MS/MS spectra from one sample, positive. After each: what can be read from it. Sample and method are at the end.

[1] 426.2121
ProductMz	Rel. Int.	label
99.0441	28	C5H7O2+
215.1070	22	C14H15O2+
229.1224	22	C15H17O2+
243.1383	23	C16H19O2+
257.1537	21	C17H21O2+
267.1381	24	C18H19O2+
271.1329	29
285.1487	31	C18H21O3+
299.1281	28	C18H19O4+
299.1643	21	C19H23O3+
313.1437	47	C19H21O4+
317.1385	24	C18H21O5+
327.1591	30	C20H23O4+ loss of CH9NO4
331.1175	27	C18H19O6+ loss of C3H13NO2
331.1543	50	C19H23O5+ loss of C2H9NO3
341.1387	25	C20H21O5+ loss of CH11NO3
345.1700	55	C20H25O5+ loss of CH7NO3
349.1281	22	C18H21O7+ loss of C3H11NO
349.1649	23	C19H25O6+ loss of C2H7NO2
359.1498	45	C20H23O6+ loss of CH9NO2
363.1430	29
363.1808	37	C20H27O6+ loss of CH5NO2
373.1649	58	C21H25O6+ loss of 2 H2O + NH3
377.1601	42	C20H25O7+ loss of CH7NO
391.1367	35
391.1756	100	C21H27O7+ loss of H2O + NH3
409.1472	30
409.1865	53	C21H29O8+ loss of NH3
Interpretation: C21H32NO8+; most likely C21H28O8 as [M+NH4]+. No structure assigned. (p = 0.97). It comes off at 6.5 min.

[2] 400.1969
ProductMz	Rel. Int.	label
101.0599	22	C5H9O2+
199.1120	22	C14H15O+
203.1067	22	C13H15O2+
217.1223	26	C14H17O2+
227.1076	26
231.1023	23
241.1230	23	C16H17O2+
245.1175	38
259.1330	37	C16H19O3+
269.1173	21	C17H17O3+
273.1121	33	C16H17O4+
273.1482	23	C17H21O3+
277.1432	29	C16H21O4+
287.1276	56	C17H19O4+
291.1224	26	C16H19O5+
301.1435	27	C18H21O4+ loss of CH9NO4
305.1381	61	C17H21O5+ loss of C2H9NO3
315.1225	32	C18H19O5+ loss of CH11NO3
319.1537	56	C18H23O5+ loss of CH7NO3
323.1490	27	C17H23O6+ loss of C2H7NO2
333.1330	49	C18H21O6+ loss of CH9NO2
337.1645	50	C18H25O6+ loss of CH5NO2
347.1485	55	C19H23O6+ loss of 2 H2O + NH3
347.1858	30
351.1437	55	C18H23O7+ loss of CH7NO
365.1591	100	C19H25O7+ loss of H2O + NH3
365.1973	24
383.1699	48	C19H27O8+ loss of NH3
Interpretation: C19H30NO8+; most likely C19H26O8 as [M+NH4]+. No structure assigned. (p = 0.96). It comes off at 6.6 min.

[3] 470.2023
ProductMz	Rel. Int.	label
87.0442	20	C4H7O2+
89.0598	31	C4H9O2+
99.0441	100	C5H7O2+
104.1069	33
133.0861	30	C6H13O3+
184.0734	26	C9H12O4+•
241.1230	19	C16H17O2+
269.1174	19
287.1280	19	C17H19O4+
297.1125	21
311.1281	20	C19H19O4+
315.1224	19
329.1385	29	C19H21O5+
343.1170	19	C19H19O6+
343.1543	22	C20H23O5+
347.1491	20	C19H23O6+
357.1330	36	C20H21O6+
357.1707	22	C21H25O5+
375.1440	33	C20H23O7+ loss of C2H9NO3
389.1590	28	C21H25O7+ loss of CH7NO3
403.1323	24
407.1678	21
417.1526	20
417.2000	25	C19H31NO9+•
421.1457	33
435.1570	52
435.2086	19
453.1707	26
Interpretation: The ion is C22H32NO10+. (p = 0.99). It comes off at 6.6 min.

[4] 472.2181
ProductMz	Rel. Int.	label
99.0441	23	C5H7O2+
117.0546	100	C5H9O3+
131.0704	20	C6H11O3+
135.0804	18	C9H11O+
173.0961	19	C12H13O+
215.1074	19	C14H15O2+
227.1079	18
257.1174	20	C16H17O3+
271.1340	23
285.1132	21
299.1289	29
313.1449	20
317.1399	25
327.1240	26
331.1183	18
331.1552	21	C19H23O5+
341.1396	18	C20H21O5+
345.1339	30	C19H21O6+
359.1502	39	C20H23O6+
363.1452	18
373.1284	18	C20H21O7+ loss of C2H13NO3
377.1609	39	C20H25O7+ loss of C2H9NO3
387.1427	26
391.1768	29
405.1565	43
419.1654	31
423.1704	28
437.1830	49
Interpretation: C22H34NO10+; most likely C22H30O10 as [M+NH4]+. No structure assigned. (p = 0.96). It comes off at 6.5 min.

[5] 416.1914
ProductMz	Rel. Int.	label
105.0699	44	C8H9+
173.0962	38	C12H13O+
201.0908	39	C13H13O2+
215.1069	40	C14H15O2+
219.1016	41	C13H15O3+
233.1169	40	C14H17O3+
243.1020	50
252.1383	79	C17H18NO+
257.1168	37	C16H17O3+
261.1125	50
275.1280	48	C16H19O4+
289.1076	56	C16H17O5+
303.1230	69	C17H19O5+
307.1180	49	C16H19O6+
315.2280	50
321.1335	92	C17H21O6+ loss of C2H9NO3
331.1173	41	C18H19O6+ loss of CH11NO3
335.1497	53	C18H23O6+ loss of CH7NO3
339.1441	51	C17H23O7+ loss of C2H7NO2
349.1279	81	C18H21O7+ loss of CH9NO2
349.1649	40
353.1599	53	C18H25O7+ loss of CH5NO2
363.1434	49	C19H23O7+ loss of 2 H2O + NH3
363.1806	55
367.1387	85	C18H23O8+ loss of CH7NO
381.1542	100	C19H25O8+ loss of H2O + NH3
381.1920	50
399.1633	39
Interpretation: The ion is C19H30NO9+. (p = 1.00). It comes off at 6.5 min.

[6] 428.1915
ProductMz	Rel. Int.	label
117.0547	100	C5H9O3+
227.1075	32	C15H15O2+
231.1016	31	C14H15O3+
245.1173	34	C15H17O3+
255.1019	32
259.1332	32	C16H19O3+
273.1125	38
287.1281	41	C17H19O4+
301.1072	34	C17H17O5+
301.1438	36	C18H21O4+
305.1385	33	C17H21O5+
315.1227	50	C18H19O5+
315.1592	39	C19H23O4+
333.1334	63	C18H21O6+ loss of C2H9NO3
333.1701	36	C19H25O5+ loss of CH5NO4
343.1545	35
347.1488	43	C19H23O6+ loss of CH7NO3
347.1861	37
351.1443	42	C18H23O7+ loss of C2H7NO2
361.1280	55	C19H21O7+ loss of CH9NO2
361.1660	34
365.1592	51	C19H25O7+ loss of CH5NO2
375.1428	33
375.1808	54
379.1388	55	C19H23O8+ loss of CH7NO
393.1540	80	C20H25O8+ loss of H2O + NH3
393.1924	55
411.1613	43
Interpretation: C20H30NO9+; most likely C20H26O9 as [M+NH4]+. No structure assigned. (p = 0.96). It comes off at 6.6 min.

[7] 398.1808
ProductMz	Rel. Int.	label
101.0598	100	C5H9O2+
117.0546	29	C5H9O3+
131.0703	44	C6H11O3+
141.0910	6	C8H13O2+
215.1072	6	C14H15O2+
243.1381	6	C16H19O2+
257.1176	7	C16H17O3+
257.1539	6	C17H21O2+
271.1331	5	C17H19O3+
275.1282	6	C16H19O4+
285.1126	7	C17H17O4+
285.1489	7	C18H21O3+
289.1439	6	C17H21O4+
303.1232	10	C17H19O5+ loss of C2H9NO3
303.1595	7	C18H23O4+ loss of CH5NO4
317.1386	9	C18H21O5+ loss of CH7NO3
317.1752	10
321.1335	6	C17H21O6+ loss of C2H7NO2
331.1178	8	C18H19O6+ loss of CH9NO2
331.1547	6
335.1491	9	C18H23O6+ loss of CH5NO2
345.1330	6	C19H21O6+ loss of 2 H2O + NH3
345.1703	12
349.1284	10	C18H21O7+ loss of CH7NO
363.1437	17	C19H23O7+ loss of H2O + NH3
363.1812	15
381.1546	13	C19H25O8+ loss of NH3
381.1927	7
Interpretation: C19H28NO8+; most likely C19H24O8 as [M+NH4]+. No structure assigned. (p = 0.98). It comes off at 6.6 min.

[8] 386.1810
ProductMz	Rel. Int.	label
203.1065	28	C13H15O2+
213.0914	28
217.1224	33	C14H17O2+
231.1017	43
245.1172	46	C15H17O3+
259.0967	37	C15H15O4+
259.1329	30	C16H19O3+
263.1279	37	C15H19O4+
273.1122	53	C16H17O4+
273.1483	34	C17H21O3+
277.1074	28	C15H17O5+
277.1434	33	C16H21O4+
291.1230	75	C16H19O5+ loss of C2H9NO3
291.1587	27	C17H23O4+ loss of CH5NO4
301.1071	26	C17H17O5+ loss of CH11NO3
301.1432	27
305.1385	54	C17H21O5+ loss of CH7NO3
305.1746	35
309.1334	32	C16H21O6+ loss of C2H7NO2
319.1176	61	C17H19O6+ loss of CH9NO2
319.1540	35
323.1491	57	C17H23O6+ loss of CH5NO2
333.1330	39	C18H21O6+ loss of 2 H2O + NH3
333.1698	48
337.1280	69	C17H21O7+ loss of CH7NO
351.1437	100	C18H23O7+ loss of H2O + NH3
351.1810	51
369.1544	60	C18H25O8+ loss of NH3
Interpretation: C18H28NO8+; most likely C18H24O8 as [M+NH4]+. No structure assigned. (p = 0.99). It comes off at 6.6 min.

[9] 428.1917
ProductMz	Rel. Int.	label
117.0546	100	C5H9O3+
117.0910	15	C6H13O2+
161.0810	10	C7H13O4+
231.1020	7	C14H15O3+
259.1334	7	C16H19O3+
273.1123	10
287.1280	11	C17H19O4+
301.1074	8	C17H17O5+
301.1439	9	C18H21O4+
305.1388	8	C17H21O5+
315.1227	12	C18H19O5+
315.1594	9	C19H23O4+
329.1755	7
333.1336	15	C18H21O6+ loss of C2H9NO3
333.1701	8	C19H25O5+ loss of CH5NO4
343.1547	8
347.1491	11	C19H23O6+ loss of CH7NO3
347.1861	8
351.1442	10	C18H23O7+ loss of C2H7NO2
361.1279	12	C19H21O7+ loss of CH9NO2
361.1659	9
365.1599	12	C19H25O7+ loss of CH5NO2
375.1433	10	C20H23O7+ loss of 2 H2O + NH3
375.1814	11
379.1390	13	C19H23O8+ loss of CH7NO
393.1541	22	C20H25O8+ loss of H2O + NH3
393.1928	14
411.1615	11
Interpretation: C20H30NO9+; most likely C20H26O9 as [M+NH4]+. No structure assigned. (p = 0.94). It comes off at 6.5 min.

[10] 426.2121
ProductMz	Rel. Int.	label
215.1069	19	C14H15O2+
229.1225	22	C15H17O2+
243.1385	20	C16H19O2+
257.1174	21
267.1379	22	C18H19O2+
271.1331	26
285.1128	22
285.1487	32	C18H21O3+
299.1282	26	C18H19O4+
299.1645	23	C19H23O3+
303.1593	20	C18H23O4+
313.1439	41	C19H21O4+
317.1387	25	C18H21O5+
327.1595	28	C20H23O4+ loss of CH9NO4
331.1175	30	C18H19O6+ loss of C3H13NO2
331.1544	49	C19H23O5+ loss of C2H9NO3
341.1387	23	C20H21O5+ loss of CH11NO3
345.1701	48	C20H25O5+ loss of CH7NO3
349.1655	21	C19H25O6+ loss of C2H7NO2
359.1496	43	C20H23O6+ loss of CH9NO2
363.1434	27	C19H23O7+ loss of C2H9NO
363.1813	31	C20H27O6+ loss of CH5NO2
373.1648	51	C21H25O6+ loss of 2 H2O + NH3
377.1602	40	C20H25O7+ loss of CH7NO
391.1365	28
391.1758	100	C21H27O7+ loss of H2O + NH3
409.1471	27
409.1865	49	C21H29O8+ loss of NH3
Interpretation: C21H32NO8+; most likely C21H28O8 as [M+NH4]+. No structure assigned. (p = 0.96). It comes off at 6.6 min.

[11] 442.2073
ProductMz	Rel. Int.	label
101.0598	66	C5H9O2+
117.0547	42	C5H9O3+
227.1075	33	C15H15O2+
241.1228	33	C16H17O2+
255.1019	29
259.1331	28	C16H19O3+
269.1177	40
273.1125	30
283.1329	33	C18H19O3+
287.1280	45
301.1437	48	C18H21O4+
305.1386	29	C17H21O5+
315.1227	39	C18H19O5+
319.1542	34	C18H23O5+
329.1383	64	C19H21O5+
333.1336	37	C18H21O6+
343.1539	35	C20H23O5+ loss of CH9NO4
347.1492	69	C19H23O6+ loss of C2H9NO3
357.1331	37	C20H21O6+ loss of CH11NO3
361.1650	50	C20H25O6+ loss of CH7NO3
365.1600	37	C19H25O7+ loss of C2H7NO2
375.1441	64	C20H23O7+ loss of CH9NO2
379.1757	47	C20H27O7+ loss of CH5NO2
389.1590	57	C21H25O7+ loss of 2 H2O + NH3
393.1552	60	C20H25O8+ loss of CH7NO
407.1701	100	C21H27O8+ loss of H2O + NH3
410.2272	37
425.1841	40
Interpretation: C21H32NO9+; most likely C21H28O9 as [M+NH4]+. No structure assigned. (p = 0.98). It comes off at 6.6 min.

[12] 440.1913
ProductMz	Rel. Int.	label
95.0856	36	C7H11+
257.1176	33	C16H17O3+
271.1332	33	C17H19O3+
281.1538	33	C19H21O2+
285.1489	33	C18H21O3+
299.1282	45	C18H19O4+
299.1643	34	C19H23O3+
309.1489	37	C20H21O3+
313.1439	33	C19H21O4+
317.1385	37	C18H21O5+
327.1224	41	C19H19O5+
327.1595	50	C20H23O4+
341.1754	38
345.1333	62	C19H21O6+ loss of C2H9NO3
345.1706	43	C20H25O5+ loss of CH5NO4
359.1487	45	C20H23O6+ loss of CH7NO3
359.1865	50
363.1440	40	C19H23O7+ loss of C2H7NO2
373.1279	42	C20H21O7+ loss of CH9NO2
373.1664	36
377.1596	59	C20H25O7+ loss of CH5NO2
387.1423	34
387.1810	64
391.1353	51
405.1537	100	C21H25O8+ loss of H2O + NH3
405.1931	71
423.1581	59
423.2061	33
Interpretation: C21H30NO9+; most likely C21H26O9 as [M+NH4]+. No structure assigned. (p = 0.95). It comes off at 6.5 min.

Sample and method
Source given for the study: environmental samples
Acquired on: Q Exactive
Study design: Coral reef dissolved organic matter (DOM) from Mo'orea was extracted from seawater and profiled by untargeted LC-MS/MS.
Setting: coral reef, Mo'orea
Material: seawater DOM (PPL extract)
Method: Q Exactive LC-MS/MS, PPL extract
Study: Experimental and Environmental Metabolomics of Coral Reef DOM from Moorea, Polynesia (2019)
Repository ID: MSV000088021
